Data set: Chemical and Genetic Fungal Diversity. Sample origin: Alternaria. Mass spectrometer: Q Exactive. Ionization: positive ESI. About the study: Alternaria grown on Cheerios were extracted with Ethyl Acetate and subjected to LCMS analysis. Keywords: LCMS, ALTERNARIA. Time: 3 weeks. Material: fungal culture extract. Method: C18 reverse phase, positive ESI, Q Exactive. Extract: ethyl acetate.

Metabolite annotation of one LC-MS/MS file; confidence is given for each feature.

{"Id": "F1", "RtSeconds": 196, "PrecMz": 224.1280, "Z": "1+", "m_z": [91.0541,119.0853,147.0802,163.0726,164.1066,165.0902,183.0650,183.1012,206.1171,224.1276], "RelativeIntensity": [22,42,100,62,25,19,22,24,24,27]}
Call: Ion formula C12H18NO3+; adduct and structure open.

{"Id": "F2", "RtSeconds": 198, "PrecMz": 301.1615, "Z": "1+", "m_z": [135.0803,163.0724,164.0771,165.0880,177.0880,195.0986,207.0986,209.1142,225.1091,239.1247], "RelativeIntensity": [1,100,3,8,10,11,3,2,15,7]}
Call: Likely formula C11H20N6O4 ([M+H]+, ion C11H21N6O4+).
Possible structures (probability): COCNc1nc(N(CO)COC)nc(N(CO)COC)n1 as [M+H-H2O]+, p=0.18; COCNc1nc(NC(C)=O)nc(N(COC)COC)n1 as [M+H]+, p=0.07; COCN(CO)c1nc(NCO)nc(N(COC)COC)n1 as [M+H-H2O]+, p=0.06; COCNc1nc(N(C)COC)nc(N(C=O)COC)n1 as [M+H]+, p=0.04; none of these, p=0.65

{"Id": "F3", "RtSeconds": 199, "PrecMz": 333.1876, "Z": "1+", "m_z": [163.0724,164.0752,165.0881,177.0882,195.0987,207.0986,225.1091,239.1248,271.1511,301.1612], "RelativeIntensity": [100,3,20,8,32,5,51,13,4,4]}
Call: Likely formula C12H24N6O5 ([M+H]+, ion C12H25N6O5+).
Possible structures for C12H24N6O5 [M+H]+ (probability): COCN(COC)c1nc(NCO)nc(N(COC)COC)n1, p=0.47; COCNc1nc(N(CO)COC)nc(N(COC)COC)n1, p=0.30; none of these, p=0.23

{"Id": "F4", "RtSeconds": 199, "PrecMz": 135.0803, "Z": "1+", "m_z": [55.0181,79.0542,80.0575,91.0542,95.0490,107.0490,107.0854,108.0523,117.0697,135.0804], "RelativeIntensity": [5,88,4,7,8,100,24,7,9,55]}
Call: Ion formula C9H11O+; adduct and structure open.

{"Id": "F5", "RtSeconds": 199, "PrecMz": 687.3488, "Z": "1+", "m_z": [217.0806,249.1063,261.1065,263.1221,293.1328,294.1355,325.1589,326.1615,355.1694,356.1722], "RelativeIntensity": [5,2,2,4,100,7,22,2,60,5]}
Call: Likely formula C12H24N6O5 ([2M+Na]+, ion C24H48N12NaO10+). Another ion of the same compound would help confirm this.

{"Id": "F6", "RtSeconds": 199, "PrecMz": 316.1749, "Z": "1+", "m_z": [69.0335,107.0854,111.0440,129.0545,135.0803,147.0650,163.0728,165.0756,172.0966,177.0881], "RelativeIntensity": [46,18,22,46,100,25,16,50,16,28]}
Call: Likely formula C15H22O6 ([M+NH4]+, ion C15H26NO6+).

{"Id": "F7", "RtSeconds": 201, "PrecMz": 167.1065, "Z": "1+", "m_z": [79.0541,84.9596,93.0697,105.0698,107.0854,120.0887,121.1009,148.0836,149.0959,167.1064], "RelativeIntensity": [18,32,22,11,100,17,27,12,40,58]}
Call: Ion formula C10H15O2+; adduct and structure open.

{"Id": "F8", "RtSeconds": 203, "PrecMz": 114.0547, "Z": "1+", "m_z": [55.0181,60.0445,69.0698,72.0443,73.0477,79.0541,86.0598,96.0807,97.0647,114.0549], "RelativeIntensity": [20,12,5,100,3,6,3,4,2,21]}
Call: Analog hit: 5,6-Dihydrouracil | O=C1CCNC(=O)N1 | [M+H]+ | delta -0.9952 | +CH -N. Ion C5H8NO2+, neutral C5H7NO2. The link is tentative.

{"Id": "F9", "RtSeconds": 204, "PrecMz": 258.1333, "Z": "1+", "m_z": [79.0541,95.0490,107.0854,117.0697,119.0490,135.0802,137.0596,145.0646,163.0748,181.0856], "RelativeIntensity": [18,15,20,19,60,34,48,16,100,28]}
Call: Ion formula C12H20NO5+; adduct and structure open.

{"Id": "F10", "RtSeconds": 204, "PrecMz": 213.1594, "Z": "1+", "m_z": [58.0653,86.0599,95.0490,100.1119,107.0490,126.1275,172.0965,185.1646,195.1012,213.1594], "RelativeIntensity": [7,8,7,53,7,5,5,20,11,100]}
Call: Likely formula C11H20N2O2 ([M+H]+, ion C11H21N2O2+). Likely class: Carboxylic acids and derivatives.

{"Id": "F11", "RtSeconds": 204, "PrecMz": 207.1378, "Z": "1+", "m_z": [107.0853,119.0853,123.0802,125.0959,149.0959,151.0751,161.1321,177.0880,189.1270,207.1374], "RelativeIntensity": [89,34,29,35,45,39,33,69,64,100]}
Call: Ion formula C13H19O2+; adduct and structure open.

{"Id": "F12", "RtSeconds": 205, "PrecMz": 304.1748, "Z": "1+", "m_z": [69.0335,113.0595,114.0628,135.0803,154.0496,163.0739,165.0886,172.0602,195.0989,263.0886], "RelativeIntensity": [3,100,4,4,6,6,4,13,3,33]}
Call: Ion formula C14H26NO6+; adduct and structure open. Likely class: Carboxylic acids and derivatives.
Possible structures for C14H22O6 [M+NH4]+ (probability): C=C(C)C(=O)OCCOCCOCCOC(=O)C(=C)C, p=0.30; none of these, p=0.70

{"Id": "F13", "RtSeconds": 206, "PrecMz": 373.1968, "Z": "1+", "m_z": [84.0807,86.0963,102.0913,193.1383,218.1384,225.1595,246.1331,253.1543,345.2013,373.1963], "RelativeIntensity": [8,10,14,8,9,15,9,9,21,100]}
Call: Ion formula C17H29N2O7+; adduct and structure open.

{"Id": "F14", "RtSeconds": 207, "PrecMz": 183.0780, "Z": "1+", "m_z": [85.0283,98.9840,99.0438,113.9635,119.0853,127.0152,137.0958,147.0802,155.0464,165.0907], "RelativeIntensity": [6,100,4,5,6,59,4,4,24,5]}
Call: Best structure, with high confidence: Triethyl phosphate, CCOP(=O)(OCC)OCC (C6H15O4P, [M+H]+). Likely class: Organic phosphoric acids and derivatives.
Possible structures for C6H15O4P [M+H]+ (probability): Triethyl phosphate, CCOP(=O)(OCC)OCC, p=0.95; none of these, p=0.05

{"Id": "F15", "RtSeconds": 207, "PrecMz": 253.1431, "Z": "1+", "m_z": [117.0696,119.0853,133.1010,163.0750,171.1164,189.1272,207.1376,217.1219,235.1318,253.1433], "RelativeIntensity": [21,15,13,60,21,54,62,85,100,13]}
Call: Likely formula C14H20O4 ([M+H]+, ion C14H21O4+).

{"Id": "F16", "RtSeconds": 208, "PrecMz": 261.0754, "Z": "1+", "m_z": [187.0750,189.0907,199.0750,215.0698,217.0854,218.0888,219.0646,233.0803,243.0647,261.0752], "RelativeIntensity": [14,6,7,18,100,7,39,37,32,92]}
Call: Ion formula C14H13O5+; adduct and structure open.

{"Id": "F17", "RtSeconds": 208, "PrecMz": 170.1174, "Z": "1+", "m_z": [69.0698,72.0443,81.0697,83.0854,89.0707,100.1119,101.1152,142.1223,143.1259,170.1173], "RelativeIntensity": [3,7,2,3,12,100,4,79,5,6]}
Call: Ion formula C9H16NO2+; adduct and structure open.

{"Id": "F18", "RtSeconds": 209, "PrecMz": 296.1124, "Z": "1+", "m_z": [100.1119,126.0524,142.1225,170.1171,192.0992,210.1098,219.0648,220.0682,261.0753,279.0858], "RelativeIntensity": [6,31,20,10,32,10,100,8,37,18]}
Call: Ion formula C14H18NO6+; adduct and structure open.

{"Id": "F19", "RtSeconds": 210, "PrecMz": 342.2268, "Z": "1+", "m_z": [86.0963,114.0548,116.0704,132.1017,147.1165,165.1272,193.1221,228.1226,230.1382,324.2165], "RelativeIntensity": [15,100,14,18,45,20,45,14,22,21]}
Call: Likely formula C18H31NO5 ([M+H]+, ion C18H32NO5+). Likely class: Carboxylic acids and derivatives.

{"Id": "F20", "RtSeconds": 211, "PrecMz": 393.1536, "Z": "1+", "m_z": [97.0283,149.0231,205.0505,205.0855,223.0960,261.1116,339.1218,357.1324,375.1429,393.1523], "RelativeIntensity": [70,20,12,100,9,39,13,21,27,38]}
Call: Likely formula C20H24O8 ([M+H]+, ion C20H25O8+).
